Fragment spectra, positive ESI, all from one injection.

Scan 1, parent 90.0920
- 42.0331 | 67 [C2H4N+ (loss of C2H8O)]
- 44.0486 | 112 [C2H6N+ (loss of C2H6O)]
- 45.0337 | 160 [C2H5O+ (loss of C2H7N)]
- 46.0651 | 66 [C2H8N+ (loss of C2H4O)]
- 55.0535 | 156 [C4H7+ (loss of H2O + NH3)]
- 57.0569 | 78
- 70.0647 | 63
- 72.0804 | 1000 [C4H10N+ (loss of H2O)]
- 73.0282 | 39
- 73.0643 | 193 [C4H9O+ (loss of NH3)]
- 90.0913 | 764 [C4H12NO+ precursor]
Annotation: Ion formula C4H12NO+; adduct and structure open. Class: Organonitrogen compounds. (p = 1.00). RT 1643 s.

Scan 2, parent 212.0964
- 41.0383 | 462 [C3H5+]
- 42.0333 | 34
- 44.0494 | 148 [C2H6N+]
- 45.0333 | 186 [C2H5O+]
- 46.0649 | 86 [C2H8N+]
- 57.0573 | 23
- 58.0651 | 1000 [C3H8N+]
- 59.0490 | 72 [C3H7O+]
- 70.0652 | 47 [C4H8N+]
- 72.0807 | 215 [C4H10N+]
- 86.0964 | 23
- 88.0756 | 129 [C4H10NO+]
- 123.0110 | 48 [C3H7O3S+ (loss of C4H11NO)]
Annotation: Ion formula C7H18NO4S+; adduct and structure open. (p = 0.98). RT 1656 s.

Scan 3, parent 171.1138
- 56.0495 | 21
- 57.0572 | 49
- 84.0808 | 38
- 108.0806 | 178 [C7H10N+ (loss of CH5NO2)]
- 125.1071 | 1000 [C7H13N2+ (loss of CH2O2)]
- 154.0859 | 118 [C8H12NO2+ (loss of NH3)]
- 171.1126 | 271 [C8H15N2O2+ precursor]
Annotation: Ion C8H15N2O2+, likely [M+H]+ of C8H14N2O2; structure open. Class: Carboxylic acids and derivatives. (p = 0.90). RT 1669 s.

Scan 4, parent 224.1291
- 58.0652 | 233 [C3H8N+]
- 59.0590 | 21
- 60.0805 | 108 [C3H10N+]
- 74.0590 | 60 [C3H8NO+]
- 77.0378 | 72 [C6H5+]
- 79.0536 | 365 [C6H7+]
- 84.0784 | 30
- 91.0537 | 119 [C7H7+]
- 93.0698 | 1000 [C7H9+]
- 93.1186 | 27
- 95.0151 | 29
- 103.0533 | 40 [C8H7+]
- 105.0324 | 36
- 110.0590 | 30
- 119.0502 | 46
- 121.0641 | 337 [C8H9O+]
- 140.0698 | 24
- 165.0544 | 250 [C9H9O3+ (loss of C3H9N)]
- 178.0772 | 31
- 182.9711 | 33
- 188.0896 | 63
- 224.1275 | 83 [C12H18NO3+ precursor]
Annotation: Ion formula C12H18NO3+; adduct and structure open. (p = 1.00). RT 1658 s.
Candidates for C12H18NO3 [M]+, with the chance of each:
- 10% tyrosine betaine, C[N+](C)(C)C(Cc1ccc(O)cc1)C(=O)O
- 5% C[N+](C)(C)CC(OC(=O)O)c1ccccc1 (in silico)
- 85% something else

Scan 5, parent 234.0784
- 104.0697 | 29 [C4H10NO2+]
- 111.0805 | 34 [C7H11O+]
- 112.0730 | 171 [C4H11NNaO+]
- 127.0737 | 16
- 144.9928 | 713 [C3H6NaO3S+ (loss of C4H11NO)]
- 145.0264 | 26
- 171.0638 | 21
- 181.0885 | 32 [C7H17O3S+ (loss of NNaO)]
- 198.9419 | 17
- 199.0632 | 38
- 199.0910 | 26
- 216.9393 | 15
- 234.0760 | 1000 [C7H17NNaO4S+ precursor]
Annotation: Ion C7H17NNaO4S+, likely [M+Na]+ of C7H17NO4S; structure open. Class: Organic sulfonic acids and derivatives. (p = 0.95). RT 1659 s.
Candidates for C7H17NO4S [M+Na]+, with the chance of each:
- 31% C[N+](C)(CCO)CCCS(=O)(=O)[O-]
- 69% something else

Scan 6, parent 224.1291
- 58.0649 | 271 [C3H8N+]
- 60.0803 | 141 [C3H10N+]
- 62.0586 | 46
- 72.0422 | 41
- 74.0602 | 45 [C3H8NO+]
- 77.0379 | 67 [C6H5+]
- 79.0536 | 241 [C6H7+]
- 80.0501 | 30
- 84.0430 | 36
- 86.0596 | 31
- 91.0549 | 145 [C7H7+]
- 93.0698 | 1000 [C7H9+]
- 94.0696 | 24
- 103.0538 | 55 [C8H7+]
- 119.0497 | 40 [C8H7O+]
- 121.0643 | 264 [C8H9O+]
- 128.0703 | 46 [C6H10NO2+ (loss of C6H8O)]
- 158.0810 | 28
- 165.0551 | 377 [C9H9O3+ (loss of C3H9N)]
- 178.1343 | 30
- 206.0997 | 37
- 224.1273 | 118 [C12H18NO3+ precursor]
Annotation: Ion formula C12H18NO3+; adduct and structure open. (p = 1.00). RT 1627 s.
Candidates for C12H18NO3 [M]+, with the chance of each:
- 10% tyrosine betaine, C[N+](C)(C)C(Cc1ccc(O)cc1)C(=O)O
- 5% C[N+](C)(C)CC(OC(=O)O)c1ccccc1 (in silico)
- 85% something else

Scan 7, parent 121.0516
- 43.0288 | 16
- 52.0180 | 26 [C3H2N+ (loss of C2H3N3)]
- 67.0292 | 121 [C3H3N2+ (loss of C2H2N2)]
- 94.0399 | 458 [C4H4N3+ (loss of HCN)]
- 121.0510 | 1000 [C5H5N4+ precursor]
Annotation: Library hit: Purine; C5H4N4; [M+H]+; c1ncc2nc[nH]c2n1. RT 1646 s.

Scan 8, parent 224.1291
- 41.0392 | 23
- 43.0180 | 43 [C2H3O+]
- 51.0216 | 23
- 57.0339 | 25
- 58.0645 | 57 [C3H8N+]
- 60.0802 | 48 [C3H10N+]
- 65.0391 | 35
- 77.0384 | 1000 [C6H5+]
- 78.0463 | 25
- 79.0542 | 265 [C6H7+]
- 86.0613 | 33
- 91.0541 | 547 [C7H7+]
- 92.0629 | 38
- 93.0689 | 240 [C7H9+]
- 95.0580 | 27
- 103.0536 | 139 [C8H7+]
- 120.0555 | 22
- 164.1198 | 33
Annotation: Ion formula C12H18NO3+; adduct and structure open. (p = 1.00). RT 1658 s.

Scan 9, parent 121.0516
- 40.0179 | 308 [C2H2N+ (loss of C3H3N3)]
- 43.0284 | 32
- 52.0180 | 186 [C3H2N+ (loss of C2H3N3)]
- 67.0290 | 1000 [C3H3N2+ (loss of C2H2N2)]
- 77.0127 | 29
- 94.0397 | 254 [C4H4N3+ (loss of HCN)]
- 121.0508 | 46 [C5H5N4+ precursor]
Annotation: Purine, C5H4N4, [M+H]+, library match (level 2). SMILES c1nc2cncnc2[nH]1 Stereochemistry is not determined. RT 1646 s.

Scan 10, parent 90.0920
- 43.0532 | 32
- 44.0491 | 85 [C2H6N+ (loss of C2H6O)]
- 45.0334 | 130 [C2H5O+ (loss of C2H7N)]
- 46.0651 | 78 [C2H8N+ (loss of C2H4O)]
- 53.0364 | 32
- 55.0539 | 238 [C4H7+ (loss of H2O + NH3)]
- 57.0569 | 40
- 70.0636 | 57
- 72.0431 | 36
- 72.0804 | 1000 [C4H10N+ (loss of H2O)]
- 73.0647 | 396 [C4H9O+ (loss of NH3)]
- 90.0905 | 746 [C4H12NO+ precursor]
Annotation: Ion C4H12NO+, likely [M+H]+ of C4H11NO; structure open. Class: Organonitrogen compounds. (p = 1.00). RT 1647 s.
Candidates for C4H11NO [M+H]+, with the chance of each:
- 40% Dimethylethanolamine, CN(C)CCO
- 9% 4-Amino-1-butanol, NCCCCO
- 4% 3-aminobutan-2-ol, CC(N)C(C)O
- 47% something else

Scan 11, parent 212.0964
- 41.0382 | 135 [C3H5+]
- 44.0493 | 11
- 45.0332 | 46 [C2H5O+]
- 46.0649 | 57 [C2H8N+]
- 58.0649 | 127 [C3H8N+]
- 59.0490 | 112 [C3H7O+]
- 72.0806 | 253 [C4H10N+]
- 86.0959 | 15
- 88.0755 | 42 [C4H10NO+]
- 90.0913 | 424 [C4H12NO+]
- 123.0108 | 366 [C3H7O3S+ (loss of C4H11NO)]
- 130.1228 | 9
- 166.0532 | 10
- 168.0689 | 168 [C5H14NO3S+ (loss of C2H4O)]
- 212.0954 | 1000 [C7H18NO4S+ precursor]
Annotation: Ion formula C7H18NO4S+; adduct and structure open. Class: Organic sulfonic acids and derivatives. (p = 1.00). RT 1653 s.

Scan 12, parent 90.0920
- 41.0255 | 186
- 42.0334 | 1000 [C2H4N+ (loss of C2H8O)]
- 44.0492 | 412 [C2H6N+ (loss of C2H6O)]
- 56.0479 | 198
- 57.0331 | 220
- 57.0583 | 114
- 58.0647 | 145 [C3H8N+ (loss of CH4O)]
Annotation: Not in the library, but it fragments like N-Methylethanolamine (CNCCO) offset by +14.0157 = +CH2. 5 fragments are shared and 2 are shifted. Formula C4H11NO, [M+H]+. Probably one more CH2 (methylated form or homolog); the site is not known. Treat the relationship as a lead only. RT 1644 s.

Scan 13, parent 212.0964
- 41.0382 | 144 [C3H5+]
- 44.0493 | 10
- 45.0333 | 44 [C2H5O+]
- 46.0650 | 55 [C2H8N+]
- 58.0649 | 118 [C3H8N+]
- 59.0489 | 98 [C3H7O+]
- 72.0807 | 252 [C4H10N+]
- 86.0963 | 13
- 88.0755 | 38 [C4H10NO+]
- 90.0914 | 400 [C4H12NO+]
- 123.0110 | 371 [C3H7O3S+ (loss of C4H11NO)]
- 130.1225 | 9
- 166.0532 | 10
- 168.0690 | 189 [C5H14NO3S+ (loss of C2H4O)]
- 212.0955 | 1000 [C7H18NO4S+ precursor]
Annotation: Ion formula C7H18NO4S+; adduct and structure open. (p = 1.00). RT 1656 s.

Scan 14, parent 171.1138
- 41.0380 | 273 [C3H5+]
- 42.0338 | 512 [C2H4N+]
- 43.0403 | 68
- 43.0537 | 72 [C3H7+]
- 55.0179 | 71 [C3H3O+]
- 55.0538 | 99 [C4H7+]
- 56.0489 | 133 [C3H6N+]
- 57.0568 | 1000
- 58.0652 | 420 [C3H8N+]
- 65.0390 | 65 [C5H5+]
- 67.0529 | 64
- 68.0493 | 246 [C4H6N+]
- 69.0693 | 94 [C5H9+]
- 80.0510 | 89
- 84.0814 | 219 [C5H10N+ (loss of C3H5NO2)]
- 93.0567 | 100
- 95.0597 | 119 [C5H7N2+ (loss of C3H8O2)]
- 97.0754 | 60 [C5H9N2+ (loss of C3H6O2)]
- 108.0812 | 228 [C7H10N+ (loss of CH5NO2)]
- 110.0814 | 88
- 111.0910 | 109 [C6H11N2+ (loss of C2H4O2)]
- 125.1073 | 219 [C7H13N2+ (loss of CH2O2)]
Annotation: Ion C8H15N2O2+, likely [M+H]+ of C8H14N2O2; structure open. (p = 0.95). RT 1641 s.

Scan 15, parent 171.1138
- 57.0569 | 23
- 58.0647 | 23
- 84.0804 | 22
- 97.0750 | 24
- 98.0959 | 22
- 108.0807 | 162 [C7H10N+ (loss of CH5NO2)]
- 124.0756 | 22
- 125.1071 | 1000 [C7H13N2+ (loss of CH2O2)]
- 153.1024 | 22
- 154.0879 | 56
- 171.1121 | 264 [C8H15N2O2+ precursor]
Annotation: Ion C8H15N2O2+, likely [M+H]+ of C8H14N2O2; structure open. (p = 0.90). RT 1673 s.

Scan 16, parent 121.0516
- 40.0179 | 312 [C2H2N+ (loss of C3H3N3)]
- 43.0292 | 23
- 52.0180 | 187 [C3H2N+ (loss of C2H3N3)]
- 67.0289 | 1000 [C3H3N2+ (loss of C2H2N2)]
- 77.0136 | 24
- 94.0400 | 314 [C4H4N3+ (loss of HCN)]
- 121.0509 | 52 [C5H5N4+ precursor]
Annotation: Purine, C5H4N4, [M+H]+, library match (level 2). SMILES c1ncc2nc[nH]c2n1 Regioisomers cannot be ruled out by MS2. RT 1650 s.

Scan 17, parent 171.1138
- 41.0380 | 288 [C3H5+]
- 42.0338 | 485 [C2H4N+]
- 55.0181 | 65 [C3H3O+]
- 55.0524 | 84
- 56.0493 | 91 [C3H6N+]
- 57.0572 | 1000
- 58.0658 | 227 [C3H8N+]
- 67.0417 | 195
- 68.0491 | 199 [C4H6N+]
- 70.0640 | 187
- 77.0384 | 78 [C6H5+ (loss of C2H10N2O2)]
- 80.0490 | 254 [C5H6N+ (loss of C3H9NO2)]
- 83.0597 | 63 [C4H7N2+ (loss of C4H8O2)]
- 84.0805 | 167 [C5H10N+ (loss of C3H5NO2)]
- 91.0546 | 114 [C7H7+ (loss of CH8N2O2)]
- 93.0564 | 249 [C6H7N+•]
- 94.0652 | 160 [C6H8N+ (loss of C2H7NO2)]
- 95.0586 | 85
- 108.0806 | 272 [C7H10N+ (loss of CH5NO2)]
- 109.0753 | 293 [C6H9N2+ (loss of C2H6O2)]
- 111.0924 | 73 [C6H11N2+ (loss of C2H4O2)]
- 125.1077 | 168 [C7H13N2+ (loss of CH2O2)]
Annotation: Ion C8H15N2O2+, likely [M+H]+ of C8H14N2O2; structure open. (p = 0.96). RT 1638 s.

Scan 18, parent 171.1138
- 84.0805 | 38
- 108.0811 | 236 [C7H10N+ (loss of CH5NO2)]
- 125.1070 | 1000 [C7H13N2+ (loss of CH2O2)]
- 154.0853 | 59 [C8H12NO2+ (loss of NH3)]
- 171.1125 | 226 [C8H15N2O2+ precursor]
Annotation: Ion C8H15N2O2+, likely [M+H]+ of C8H14N2O2; structure open. (p = 0.90). RT 1641 s.

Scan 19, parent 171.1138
- 41.0379 | 277 [C3H5+]
- 42.0337 | 604 [C2H4N+]
- 44.0358 | 57
- 53.0383 | 63 [C4H5+]
- 56.0493 | 117 [C3H6N+]
- 57.0572 | 1000
- 58.0645 | 152 [C3H8N+]
- 65.0381 | 78 [C5H5+]
- 67.0413 | 141
- 67.0521 | 77
- 68.0493 | 177 [C4H6N+]
- 79.0550 | 86 [C6H7+ (loss of C2H8N2O2)]
- 80.0497 | 129 [C5H6N+ (loss of C3H9NO2)]
- 84.0801 | 237 [C5H10N+ (loss of C3H5NO2)]
- 91.0547 | 52 [C7H7+ (loss of CH8N2O2)]
- 93.0564 | 151 [C6H7N+•]
- 94.0641 | 103 [C6H8N+ (loss of C2H7NO2)]
- 95.0615 | 55
- 97.0748 | 57
- 108.0817 | 179
- 109.0759 | 109 [C6H9N2+ (loss of C2H6O2)]
- 125.1073 | 254 [C7H13N2+ (loss of CH2O2)]
Annotation: Ion C8H15N2O2+, likely [M+H]+ of C8H14N2O2; structure open. (p = 0.96). RT 1670 s.

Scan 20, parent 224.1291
- 43.0184 | 46 [C2H3O+]
- 45.0329 | 22
- 56.0484 | 39
- 58.0654 | 97 [C3H8N+]
- 60.0728 | 30
- 60.0803 | 49 [C3H10N+]
- 77.0385 | 1000 [C6H5+]
- 79.0543 | 202 [C6H7+]
- 81.0335 | 23
- 86.0588 | 35
- 91.0536 | 417 [C7H7+]
- 92.0604 | 23
- 93.0694 | 171 [C7H9+]
- 96.0420 | 27
- 102.0465 | 21
- 103.0538 | 85 [C8H7+]
- 119.0518 | 68
Annotation: Ion formula C12H18NO3+; adduct and structure open. (p = 1.00). RT 1628 s.

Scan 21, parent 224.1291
- 44.0481 | 44
- 45.0334 | 25
- 56.0486 | 65 [C3H6N+]
- 58.0649 | 165 [C3H8N+]
- 60.0806 | 72 [C3H10N+]
- 65.0374 | 25
- 66.0413 | 40
- 77.0388 | 1000 [C6H5+]
- 78.0466 | 47
- 79.0535 | 126 [C6H7+]
- 80.9660 | 31
- 91.0544 | 544 [C7H7+]
- 93.0686 | 226
- 101.0377 | 23
- 103.0533 | 65 [C8H7+]
- 119.0493 | 68 [C8H7O+]
- 120.0551 | 28
- 126.0516 | 24
Annotation: Ion formula C12H18NO3+; adduct and structure open. (p = 1.00). RT 1631 s.

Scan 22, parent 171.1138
- 56.0488 | 30
- 57.0578 | 76
- 84.0808 | 56 [C5H10N+ (loss of C3H5NO2)]
- 108.0805 | 139 [C7H10N+ (loss of CH5NO2)]
- 111.0924 | 23
- 125.1072 | 1000 [C7H13N2+ (loss of CH2O2)]
- 154.0859 | 109 [C8H12NO2+ (loss of NH3)]
- 171.1123 | 290 [C8H15N2O2+ precursor]
Annotation: Ion C8H15N2O2+, likely [M+H]+ of C8H14N2O2; structure open. Class: Carboxylic acids and derivatives. (p = 0.90). RT 1637 s.

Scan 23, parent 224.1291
- 58.0650 | 249 [C3H8N+]
- 60.0809 | 74 [C3H10N+]
- 62.0589 | 43
- 74.0601 | 178 [C3H8NO+]
- 77.0375 | 121 [C6H5+]
- 79.0546 | 416 [C6H7+]
- 86.0574 | 44
- 91.0536 | 198 [C7H7+]
- 93.0699 | 1000 [C7H9+]
- 97.0275 | 31
- 97.0647 | 37
- 103.0540 | 29
- 119.0498 | 122 [C8H7O+]
- 121.0648 | 356 [C8H9O+]
- 127.0366 | 41
- 140.0696 | 100 [C7H10NO2+ (loss of C5H8O)]
- 147.0439 | 47 [C9H7O2+ (loss of C3H11NO)]
- 158.0817 | 33
- 165.0547 | 659 [C9H9O3+ (loss of C3H9N)]
- 166.0811 | 31
- 188.0935 | 34
- 224.1279 | 71 [C12H18NO3+ precursor]
Annotation: Ion formula C12H18NO3+; adduct and structure open. (p = 1.00). RT 1631 s.
Candidates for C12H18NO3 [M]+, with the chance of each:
- 10% tyrosine betaine, C[N+](C)(C)C(Cc1ccc(O)cc1)C(=O)O
- 5% C[N+](C)(C)CC(OC(=O)O)c1ccccc1 (in silico)
- 85% something else

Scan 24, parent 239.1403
- 56.0490 | 82 [C3H6N+]
- 105.0700 | 22
- 113.0583 | 24
- 138.0901 | 46 [C8H12NO+]
- 165.1380 | 69 [C10H17N2+ (loss of C2H2O3)]
- 176.1086 | 31
- 180.0967 | 23
- 193.1332 | 966 [C11H17N2O+ (loss of CH2O2)]
- 212.1309 | 32
- 221.1279 | 223 [C12H17N2O2+ (loss of H2O)]
- 222.0746 | 40
- 222.1460 | 42
- 239.1387 | 1000 [C12H19N2O3+ precursor]
Annotation: Ion formula C12H19N2O3+; adduct and structure open. (p = 0.98). RT 1654 s.
Candidates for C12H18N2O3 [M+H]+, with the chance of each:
- 4% O=C(O)C1C2CNCC(C2)C2CCCC(=O)N21
- 4% 2-amino-6-(2-formyl-5-methylpyrrol-1-yl)hexanoic acid, Cc1ccc(C=O)n1CCCCC(N)C(=O)O (in silico)
- 3% O=C(O)C1CC2(CN1)CC1(CCCC1)NC2=O
- 89% something else

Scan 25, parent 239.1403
- 56.0493 | 204 [C3H6N+]
- 67.0524 | 67
- 82.0652 | 99 [C5H8N+]
- 84.0800 | 56 [C5H10N+]
- 88.0365 | 69
- 89.0573 | 73
- 98.0302 | 35
- 110.0580 | 38
- 121.0991 | 104
- 124.0761 | 36
- 128.0701 | 63 [C6H10NO2+]
- 148.1115 | 60 [C10H14N+ (loss of C2H5NO3)]
- 153.1169 | 109
- 165.1370 | 351
- 166.1219 | 59 [C10H16NO+ (loss of C2H3NO2)]
- 176.1023 | 55
- 184.1322 | 56 [C10H18NO2+ (loss of C2HNO)]
- 193.1324 | 1000 [C11H17N2O+ (loss of CH2O2)]
- 202.9225 | 93
- 212.1271 | 382 [C11H18NO3+ (loss of HCN)]
- 221.1257 | 50
- 239.1402 | 88 [C12H19N2O3+ precursor]
Annotation: Ion formula C12H19N2O3+; adduct and structure open. (p = 0.98). RT 1654 s.
Candidates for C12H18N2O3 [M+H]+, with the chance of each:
- 4% O=C(O)C1C2CNCC(C2)C2CCCC(=O)N21
- 4% 2-amino-6-(2-formyl-5-methylpyrrol-1-yl)hexanoic acid, Cc1ccc(C=O)n1CCCCC(N)C(=O)O (in silico)
- 3% O=C(O)C1CC2(CN1)CC1(CCCC1)NC2=O
- 89% something else

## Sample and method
Species: Mus musculus
Mass spectrometer: Agilent 6545 series quadrupole
Preparation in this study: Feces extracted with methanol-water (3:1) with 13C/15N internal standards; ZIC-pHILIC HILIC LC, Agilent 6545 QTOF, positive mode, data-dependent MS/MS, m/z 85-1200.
Mouse group: C
Strain: C57BL/6
Material: feces
Time: day 14
Study: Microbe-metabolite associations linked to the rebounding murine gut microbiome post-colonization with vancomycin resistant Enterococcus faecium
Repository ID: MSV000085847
